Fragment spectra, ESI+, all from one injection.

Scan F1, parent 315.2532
55.0544 (111)(C4H7+) 57.0705 (63)(C4H9+ from *CCCC) 69.0701 (409)(C5H9+) 79.0542 (90)(C6H7+) 81.0698 (240)(C6H9+) 93.0700 (146)(C7H9+) 95.0857 (193)(C7H11+) 97.0650 (124)(C6H9O+) 97.1014 (163)(C7H13+) 111.1169 (73)(C8H15+) 121.1011 (533)(C9H13+) 131.0856 (81)(C10H11+) 139.1119 (511)(C9H15O+) 149.0600 (86) 153.9739 (62) 157.1230 (68)(C9H17O2+ from *CCCCC(=O)OCCCC) 167.1077 (65) 185.1177 (89)(C10H17O3+) 203.1279 (1000)(C10H19O4+) 259.1901 (464)(C14H27O4+ from *OC(=O)CCCCCCCCC(=O)OCCCC) 262.0482 (65)
-> [M+H]+, C18H34O4, C(CC)COC(=O)CCCCCCCCC(=O)OCCCC, Dibutyl sebacate [level 2] Stereochemistry is not determined. (Lipids and lipid-like molecules / Fatty Acyls). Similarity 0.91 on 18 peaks. Elutes at 3.9 min.

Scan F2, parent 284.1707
55.0182 (64)(C3H3O+) 73.0285 (236)(C3H5O2+) 89.0598 (160)(C4H9O2+) 99.0441 (1000)(C5H7O2+) 113.0289 (34) 117.0545 (280)(C5H9O3+) 137.0147 (32) 147.1493 (33) 161.0806 (88) 249.1331 (156)(C11H21O6+) 267.1435 (96)(C11H23O7+)
-> C11H26NO7+; most likely C11H22O7 as [M+NH4]+. No structure assigned. Elutes at 4.0 min.
Chance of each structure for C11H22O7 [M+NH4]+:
O=C(O)CCOCCOCCOCCOCCO (in silico) 10%
O=C(CCOCCOCCOCCO)OCCO (in silico) 5%
other 85%

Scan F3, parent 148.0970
58.0654 (73)(C3H8N+) 89.9397 (45) 102.0913 (153)(C5H12NO+) 107.9506 (58) 121.0280 (85) 148.0967 (1000)(C6H14NO3+ (precursor))
-> Ion formula C6H14NO3+; adduct and structure open. Elutes at 4.0 min.

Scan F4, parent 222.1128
58.0654 (516)(C3H8N+) 59.0732 (75) 75.9596 (23) 91.0542 (415)(C7H7+) 99.0443 (41)(C5H7O2+) 107.0490 (89)(C7H7O+) 117.8785 (30) 118.0413 (112)(C8H6O+•) 119.0493 (482)(C8H7O+) 129.0177 (26) 135.0440 (284)(C8H7O2+) 163.0388 (112)(C9H7O3+) 178.1226 (336)(C11H16NO+) 222.1125 (1000)(C12H16NO3+ (precursor))
-> Ion formula C12H16NO3+; adduct and structure open. Elutes at 4.0 min.

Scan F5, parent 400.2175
55.0180 (59)(C3H3O+) 71.0855 (35) 73.0284 (48)(C3H5O2+) 89.0594 (43)(C4H9O2+) 99.0440 (1000)(C5H7O2+) 103.9560 (36) 117.0546 (228)(C5H9O3+) 157.9458 (44) 161.0807 (112)(C7H13O4+)
-> C16H34NO10+; most likely C16H30O10 as [M+NH4]+. No structure assigned. Class: Carboxylic acids and derivatives. Elutes at 4.0 min.
Chance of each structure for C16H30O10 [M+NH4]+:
O=C(O)CCOCCOCCOCCOCCOCCOCCC(=O)O 48%
bis[2-[2-(2-hydroxyethoxy)ethoxy]ethyl] butanedioate, O=C(CCC(=O)OCCOCCOCCO)OCCOCCOCCO 14%
COC(=O)COCCOCCOCCOCCOCCOCC(=O)OC 5%
other 33%

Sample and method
Acquired on: Q Exactive
Run type: blank
Study: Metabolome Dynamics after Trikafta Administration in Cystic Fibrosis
